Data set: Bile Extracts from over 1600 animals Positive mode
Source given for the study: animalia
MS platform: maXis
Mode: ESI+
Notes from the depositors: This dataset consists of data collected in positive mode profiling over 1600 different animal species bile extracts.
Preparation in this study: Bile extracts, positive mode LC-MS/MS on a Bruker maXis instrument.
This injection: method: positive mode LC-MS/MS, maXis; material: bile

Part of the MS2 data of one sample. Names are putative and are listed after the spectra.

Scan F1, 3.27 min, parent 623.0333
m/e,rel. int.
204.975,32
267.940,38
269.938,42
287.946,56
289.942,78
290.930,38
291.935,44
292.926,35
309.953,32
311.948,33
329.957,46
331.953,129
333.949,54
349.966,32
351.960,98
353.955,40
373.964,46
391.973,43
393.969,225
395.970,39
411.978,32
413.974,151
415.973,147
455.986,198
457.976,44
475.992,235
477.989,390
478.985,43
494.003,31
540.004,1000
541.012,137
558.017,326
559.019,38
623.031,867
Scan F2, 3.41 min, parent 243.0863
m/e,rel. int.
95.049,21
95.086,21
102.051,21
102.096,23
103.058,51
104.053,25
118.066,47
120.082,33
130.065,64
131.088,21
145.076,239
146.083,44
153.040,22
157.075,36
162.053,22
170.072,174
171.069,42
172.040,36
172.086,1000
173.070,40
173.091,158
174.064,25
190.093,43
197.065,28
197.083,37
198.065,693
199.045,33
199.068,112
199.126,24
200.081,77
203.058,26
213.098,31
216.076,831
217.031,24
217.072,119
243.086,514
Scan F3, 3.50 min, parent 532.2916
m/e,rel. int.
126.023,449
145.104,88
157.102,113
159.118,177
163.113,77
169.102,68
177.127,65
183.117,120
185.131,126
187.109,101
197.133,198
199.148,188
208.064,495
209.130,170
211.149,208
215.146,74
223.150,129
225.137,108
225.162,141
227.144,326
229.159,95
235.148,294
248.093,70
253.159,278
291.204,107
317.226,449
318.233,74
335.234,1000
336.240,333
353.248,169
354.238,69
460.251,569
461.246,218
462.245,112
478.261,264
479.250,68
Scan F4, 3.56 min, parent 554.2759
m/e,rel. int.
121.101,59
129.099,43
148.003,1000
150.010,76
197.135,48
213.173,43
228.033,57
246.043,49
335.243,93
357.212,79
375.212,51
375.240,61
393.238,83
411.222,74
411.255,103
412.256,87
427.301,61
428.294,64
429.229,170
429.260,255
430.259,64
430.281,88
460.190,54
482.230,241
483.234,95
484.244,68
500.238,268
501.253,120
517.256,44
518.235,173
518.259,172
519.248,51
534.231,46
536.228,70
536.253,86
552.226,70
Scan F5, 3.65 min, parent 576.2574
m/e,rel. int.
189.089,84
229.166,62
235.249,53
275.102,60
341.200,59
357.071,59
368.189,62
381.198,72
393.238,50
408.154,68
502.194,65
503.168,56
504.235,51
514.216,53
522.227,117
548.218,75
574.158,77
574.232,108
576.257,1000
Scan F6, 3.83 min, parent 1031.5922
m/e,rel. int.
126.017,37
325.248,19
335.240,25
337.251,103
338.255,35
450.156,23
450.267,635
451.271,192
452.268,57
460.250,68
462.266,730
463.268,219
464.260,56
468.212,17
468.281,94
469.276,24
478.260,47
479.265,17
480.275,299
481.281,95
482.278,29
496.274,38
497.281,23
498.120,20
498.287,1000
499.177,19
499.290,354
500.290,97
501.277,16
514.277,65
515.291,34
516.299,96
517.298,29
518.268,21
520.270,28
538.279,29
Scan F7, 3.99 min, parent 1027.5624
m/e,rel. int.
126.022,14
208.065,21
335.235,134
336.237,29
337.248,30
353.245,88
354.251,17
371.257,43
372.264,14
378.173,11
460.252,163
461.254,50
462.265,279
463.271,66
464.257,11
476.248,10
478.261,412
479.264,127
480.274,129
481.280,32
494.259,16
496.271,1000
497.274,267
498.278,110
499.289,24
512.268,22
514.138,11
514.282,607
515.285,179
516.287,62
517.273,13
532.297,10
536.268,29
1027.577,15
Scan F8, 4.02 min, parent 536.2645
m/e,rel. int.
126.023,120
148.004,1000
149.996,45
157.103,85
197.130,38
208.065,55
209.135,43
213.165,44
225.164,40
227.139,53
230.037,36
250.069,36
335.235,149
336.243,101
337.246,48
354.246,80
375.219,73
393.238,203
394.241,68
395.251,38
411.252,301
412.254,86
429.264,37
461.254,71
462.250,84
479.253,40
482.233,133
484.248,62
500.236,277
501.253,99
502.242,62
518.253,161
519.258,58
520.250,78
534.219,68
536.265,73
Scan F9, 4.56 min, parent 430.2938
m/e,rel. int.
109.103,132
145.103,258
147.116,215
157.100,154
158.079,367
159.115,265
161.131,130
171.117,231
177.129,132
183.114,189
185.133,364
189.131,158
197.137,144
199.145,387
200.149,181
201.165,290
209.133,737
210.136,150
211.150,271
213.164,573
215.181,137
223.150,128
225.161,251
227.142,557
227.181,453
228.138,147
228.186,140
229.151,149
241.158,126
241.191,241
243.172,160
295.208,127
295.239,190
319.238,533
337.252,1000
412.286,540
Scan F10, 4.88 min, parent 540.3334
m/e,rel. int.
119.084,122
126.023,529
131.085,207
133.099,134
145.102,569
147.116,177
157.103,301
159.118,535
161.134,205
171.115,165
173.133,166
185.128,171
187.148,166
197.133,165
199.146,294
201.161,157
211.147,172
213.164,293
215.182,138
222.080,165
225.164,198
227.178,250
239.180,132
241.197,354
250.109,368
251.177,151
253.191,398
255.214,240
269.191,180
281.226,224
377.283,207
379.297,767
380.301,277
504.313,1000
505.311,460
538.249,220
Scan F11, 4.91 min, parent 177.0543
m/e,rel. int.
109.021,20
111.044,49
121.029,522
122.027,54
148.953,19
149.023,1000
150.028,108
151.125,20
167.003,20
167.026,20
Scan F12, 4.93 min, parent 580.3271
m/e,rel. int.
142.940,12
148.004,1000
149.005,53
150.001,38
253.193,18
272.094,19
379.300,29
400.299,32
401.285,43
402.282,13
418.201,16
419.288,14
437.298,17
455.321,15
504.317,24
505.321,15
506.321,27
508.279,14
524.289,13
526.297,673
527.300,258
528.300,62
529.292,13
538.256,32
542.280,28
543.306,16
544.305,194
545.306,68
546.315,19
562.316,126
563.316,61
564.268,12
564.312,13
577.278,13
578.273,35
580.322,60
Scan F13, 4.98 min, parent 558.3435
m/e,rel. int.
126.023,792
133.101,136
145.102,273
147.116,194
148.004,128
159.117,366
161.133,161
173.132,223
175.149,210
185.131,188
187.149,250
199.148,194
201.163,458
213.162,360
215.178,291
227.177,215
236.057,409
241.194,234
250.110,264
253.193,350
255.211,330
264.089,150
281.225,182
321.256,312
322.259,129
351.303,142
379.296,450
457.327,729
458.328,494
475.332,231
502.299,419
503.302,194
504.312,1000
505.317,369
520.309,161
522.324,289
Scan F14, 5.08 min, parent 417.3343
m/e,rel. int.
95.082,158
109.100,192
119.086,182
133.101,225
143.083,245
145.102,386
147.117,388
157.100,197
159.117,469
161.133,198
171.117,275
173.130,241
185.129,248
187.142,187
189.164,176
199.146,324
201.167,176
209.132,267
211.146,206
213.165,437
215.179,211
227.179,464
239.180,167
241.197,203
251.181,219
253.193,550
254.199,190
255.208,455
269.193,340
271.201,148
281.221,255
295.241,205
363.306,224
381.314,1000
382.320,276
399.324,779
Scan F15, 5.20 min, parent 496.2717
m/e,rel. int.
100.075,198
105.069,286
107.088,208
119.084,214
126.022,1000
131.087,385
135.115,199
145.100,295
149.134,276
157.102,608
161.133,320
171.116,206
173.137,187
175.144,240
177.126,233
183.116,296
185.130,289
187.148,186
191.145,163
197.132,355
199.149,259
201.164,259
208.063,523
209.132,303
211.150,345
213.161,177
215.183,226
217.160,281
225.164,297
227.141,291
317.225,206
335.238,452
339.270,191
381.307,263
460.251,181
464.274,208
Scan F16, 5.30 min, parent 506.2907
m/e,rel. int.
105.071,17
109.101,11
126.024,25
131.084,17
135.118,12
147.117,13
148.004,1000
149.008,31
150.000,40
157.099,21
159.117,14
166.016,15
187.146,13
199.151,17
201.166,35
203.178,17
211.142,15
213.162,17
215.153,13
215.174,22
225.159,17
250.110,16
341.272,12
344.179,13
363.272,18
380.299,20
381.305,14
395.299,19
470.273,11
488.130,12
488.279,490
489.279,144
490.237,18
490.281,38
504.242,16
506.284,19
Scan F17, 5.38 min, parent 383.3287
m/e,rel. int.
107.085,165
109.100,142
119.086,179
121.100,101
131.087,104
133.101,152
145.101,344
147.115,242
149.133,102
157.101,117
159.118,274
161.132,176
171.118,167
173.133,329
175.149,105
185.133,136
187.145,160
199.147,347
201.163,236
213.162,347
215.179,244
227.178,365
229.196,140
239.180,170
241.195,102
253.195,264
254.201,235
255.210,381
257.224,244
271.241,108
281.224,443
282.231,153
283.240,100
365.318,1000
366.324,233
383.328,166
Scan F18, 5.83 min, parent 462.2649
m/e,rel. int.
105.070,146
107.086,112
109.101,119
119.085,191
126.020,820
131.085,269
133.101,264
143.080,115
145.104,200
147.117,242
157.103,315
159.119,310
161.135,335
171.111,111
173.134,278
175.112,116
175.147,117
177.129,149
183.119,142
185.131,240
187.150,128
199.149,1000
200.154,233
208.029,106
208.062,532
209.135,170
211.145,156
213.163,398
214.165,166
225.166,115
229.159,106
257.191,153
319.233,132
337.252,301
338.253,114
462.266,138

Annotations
F1 (623.0333): Not annotated.
F2 (243.0863): [M+H]+, C12H10N4O2, Cc1cc2nc3c(=O)[nH]c(=O)[nH]c3nc2cc1C, lumichrome [level 2].
Peak formulas, by exact mass: 118.066 C8H8N+; 130.065 C9H8N+; 145.076 C9H9N2+; 157.075 C10H9N2+; 170.072 C10H8N3+; 172.086 C10H10N3+; 197.083 C11H9N4+; 198.065 C11H8N3O+; 200.081 C11H10N3O+; 216.076 C11H10N3O2+; 243.086 C12H11N4O2+ (precursor)
F3 (532.2916): Ion C26H46NO8S+, likely [M+H]+ of C26H45NO8S; structure open. Confidence 0.97.
Structure candidates for C26H45NO8S [M+H]+, most likely first: CC(CCC(=O)NCCS(=O)(=O)O)C1CCC2(O)C3C(O)CC4CC(O)CC(O)C4(C)C3CCC12C: 0.04; CC(CCC(=O)NCCS(=O)(=O)O)C1CCC2C3C(O)C(O)C4CC(O)CCC4(C)C3CC(O)C12C (in silico): 0.03; CC(CCC(=O)NCCS(=O)(=O)O)C1CCC2C3C(O)CC4CC(O)CC(O)C4(C)C3CC(O)C12C (in silico): 0.03; none of these: 0.90
Peak formulas, by exact mass: 126.023 C2H8NO3S+; 145.104 C8H17S+; 157.102 C12H13+; 163.113 C11H15O+; 169.102 C13H13+; 177.127 C12H17O+; 183.117 C14H15+; 185.131 C14H17+; 197.133 C15H17+; 199.148 C15H19+; 208.064 C7H14NO4S+; 209.130 C16H17+; 211.149 C16H19+; 215.146 C12H23OS+; 223.150 C14H23S+; 225.162 C17H21+; 229.159 C16H21O+; 235.148 C18H19+; 253.159 C18H21O+; 335.234 C24H31O+; 460.251 C26H38NO4S+; 478.261 C26H40NO5S+
F4 (554.2759): Ion C26H45NNaO8S+, likely [M+Na]+ of C26H45NO8S; structure open.
Peak formulas, by exact mass: 121.101 C9H13+; 197.135 C12H21S+; 228.033 C9H10NO4S+; 246.043 C9H12NO5S+; 375.240 C19H35O7+; 501.253 C25H41O8S+
F5 (576.2574): No confident match or formula.
F6 (1031.5922): Ion formula probably C52H91N2O14S2+. Confidence 0.90.
F7 (1027.5624): Ion formula C52H87N2O14S2+; adduct and structure open.
F8 (536.2645): Ion formula C26H43NNaO7S+; adduct and structure open.
Peak formulas, by exact mass: 157.103 C9H17S+; 208.065 C7H14NO4S+; 213.165 C16H21+; 227.139 C14H20NaO+; 518.253 C26H41NNaO6S+; 536.265 C26H43NNaO7S+ (precursor)
F9 (430.2938): Ion formula C26H40NO4+; adduct and structure open.
Peak formulas, by exact mass: 147.116 C11H15+; 157.100 C12H13+; 161.131 C12H17+; 171.117 C13H15+; 185.133 C14H17+; 201.165 C15H21+; 209.133 C16H17+; 211.150 C16H19+; 213.164 C16H21+; 215.181 C16H23+; 227.142 C16H19O+; 227.181 C17H23+; 228.138 C15H18NO+; 241.158 C17H21O+; 243.172 C17H23O+; 295.239 C22H31+; 319.238 C24H31+; 337.252 C24H33O+; 412.286 C26H38NO3+
F10 (540.3334): Ion formula C29H50NO6S+; adduct and structure open. Confidence 0.99.
Peak formulas, by exact mass: 119.084 C9H11+; 126.023 C2H8NO3S+; 131.085 C10H11+; 133.099 C10H13+; 145.102 C11H13+; 147.116 C11H15+; 157.103 C9H17S+; 159.118 C12H15+; 171.115 C13H15+; 173.133 C13H17+; 187.148 C14H19+; 197.133 C15H17+; 199.146 C15H19+; 211.147 C16H19+; 213.164 C16H21+; 215.182 C13H27S+; 222.080 C8H16NO4S+; 225.164 C17H21+; 227.178 C17H23+; 251.177 C19H23+; 255.214 C16H31S+; 281.226 C21H29+; 379.297 C27H39O+; 504.313 C29H46NO4S+
F11 (177.0543): Ion formula C10H9O3+; adduct and structure open. Likely class: Benzene and substituted derivatives.
Peak formulas, by exact mass: 111.044 C6H7O2+; 121.029 C7H5O2+; 149.023 C8H5O3+
F12 (580.3271): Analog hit: (((3a,7a,14a)-3,7,14-trihydroxy-24-oxocholan-24-yl)amino)ethanesulfonic acid | CC(CCC(=O)NCCS(=O)(=O)O)C1CCC2(O)C3C(O)CC4CC(O)CCC4(C)C3CCC12C | [M+Na]+ | delta +42.0470 | +C3H6. Formula C29H51NO7S, [M+Na]+. The scaffold is a hypothesis.
Peak formulas, by exact mass: 504.317 C29H46NO4S+; 562.316 C29H49NNaO6S+; 580.322 C29H51NNaO7S+ (precursor)
F13 (558.3435): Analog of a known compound (CC(CCC(O)C(C)C(=O)NCCS(=O)(=O)O)C1CCC2C3C(O)CC4CC(O)CCC4(C)C3CC(O)C12C); mass difference -15.9949, -O. So [M+H]+ of C29H51NO7S. Treat the relationship as a lead only.
Peak formulas, by exact mass: 126.023 C2H8NO3S+; 145.102 C11H13+; 147.116 C11H15+; 159.117 C12H15+; 161.133 C12H17+; 173.132 C13H17+; 185.131 C14H17+; 187.149 C14H19+; 199.148 C15H19+; 201.163 C15H21+; 213.162 C16H21+; 215.178 C16H23+; 227.177 C17H23+; 236.057 C8H14NO5S+; 241.194 C18H25+; 250.110 C10H20NO4S+; 253.193 C19H25+; 264.089 C10H18NO5S+; 281.225 C21H29+; 351.303 C26H39+; 379.296 C27H39O+; 504.312 C29H46NO4S+; 522.324 C29H48NO5S+
F14 (417.3343): Ion formula C27H45O3+; adduct and structure open. Confidence 0.99.
Peak formulas, by exact mass: 109.100 C8H13+; 119.086 C9H11+; 133.101 C10H13+; 145.102 C11H13+; 147.117 C11H15+; 157.100 C12H13+; 159.117 C12H15+; 161.133 C12H17+; 171.117 C13H15+; 189.164 C14H21+; 209.132 C16H17+; 211.146 C16H19+; 213.165 C16H21+; 215.179 C16H23+; 227.179 C17H23+; 255.208 C19H27+; 363.306 C27H39+; 381.314 C27H41O+; 399.324 C27H43O2+
F15 (496.2717): Ion formula C26H42NO6S+; adduct and structure open.
Peak formulas, by exact mass: 100.075 C5H10NO+; 105.069 C8H9+; 119.084 C9H11+; 126.022 C2H8NO3S+; 131.087 C7H15S+; 145.100 C11H13+; 157.102 C12H13+; 161.133 C12H17+; 171.116 C13H15+; 173.137 C10H21S+; 177.126 C12H17O+; 183.116 C14H15+; 187.148 C14H19+; 191.145 C10H23OS+; 197.132 C15H17+; 201.164 C15H21+; 208.063 C7H14NO4S+; 209.132 C16H17+; 215.183 C13H27S+; 217.160 C12H25OS+; 225.164 C17H21+; 227.141 C16H19O+; 317.225 C24H29+; 460.251 C26H38NO4S+
F16 (506.2907): Ion C26H45NNaO5S+, likely [M+Na]+ of C26H45NO5S; structure open.
Structure candidates for C26H45NO5S [M+Na]+, most likely first: CC(CCC(=O)NCCS(=O)(=O)O)C1CCC2C3C(O)CC4CCCCC4(C)C3CCC12C: 0.08; CC(CCC(=O)NCCS(=O)(=O)O)C1CCC2C3CCC4CC(O)CCC4(C)C3CC(C)C12: 0.04; none of these: 0.88
Peak formulas, by exact mass: 488.279 C26H43NNaO4S+; 506.284 C26H45NNaO5S+ (precursor)
F17 (383.3287): Ion formula C27H43O+; adduct and structure open. Likely class: Steroids and steroid derivatives. Confidence 1.00.
Peak formulas, by exact mass: 107.085 C8H11+; 109.100 C8H13+; 119.086 C9H11+; 121.100 C9H13+; 131.087 C10H11+; 133.101 C10H13+; 145.101 C11H13+; 147.115 C11H15+; 149.133 C11H17+; 157.101 C12H13+; 159.118 C12H15+; 161.132 C12H17+; 171.118 C13H15+; 173.133 C13H17+; 175.149 C13H19+; 185.133 C14H17+; 199.147 C15H19+; 201.163 C15H21+; 213.162 C16H21+; 215.179 C16H23+; 227.178 C17H23+; 229.196 C17H25+; 239.180 C18H23+; 241.195 C18H25+; 253.195 C19H25+; 255.210 C19H27+; 257.224 C19H29+; 271.241 C20H31+; 281.224 C21H29+; 283.240 C21H31+; 365.318 C27H41+; 383.328 C27H43O+ (precursor)
F18 (462.2649): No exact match. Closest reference: Taurodeoxycholic acid, CC(CCC(=O)NCCS(=O)(=O)O)C1CCC2C3CCC4CC(O)CCC4(C)C3CC(O)C12C ([M+H-2H2O]+ 464.2829), shifted by -2.0157 (-H2). Ion formula C26H40NO4S+. The link is tentative.
Peak formulas, by exact mass: 105.070 C8H9+; 107.086 C8H11+; 109.101 C8H13+; 119.085 C9H11+; 126.020 C5H4NO3+; 131.085 C10H11+; 133.101 C10H13+; 145.104 C8H17S+; 147.117 C11H15+; 159.119 C9H19S+; 161.135 C9H21S+; 173.134 C10H21S+; 175.112 C12H15O+; 175.147 C13H19+; 183.119 C11H19S+; 185.131 C14H17+; 187.150 C11H23S+; 199.149 C15H19+; 208.062 C7H14NO4S+; 209.135 C13H21S+; 213.163 C16H21+; 225.166 C14H25S+; 229.159 C16H21O+; 337.252 C24H33O+; 462.266 C26H40NO4S+ (precursor)
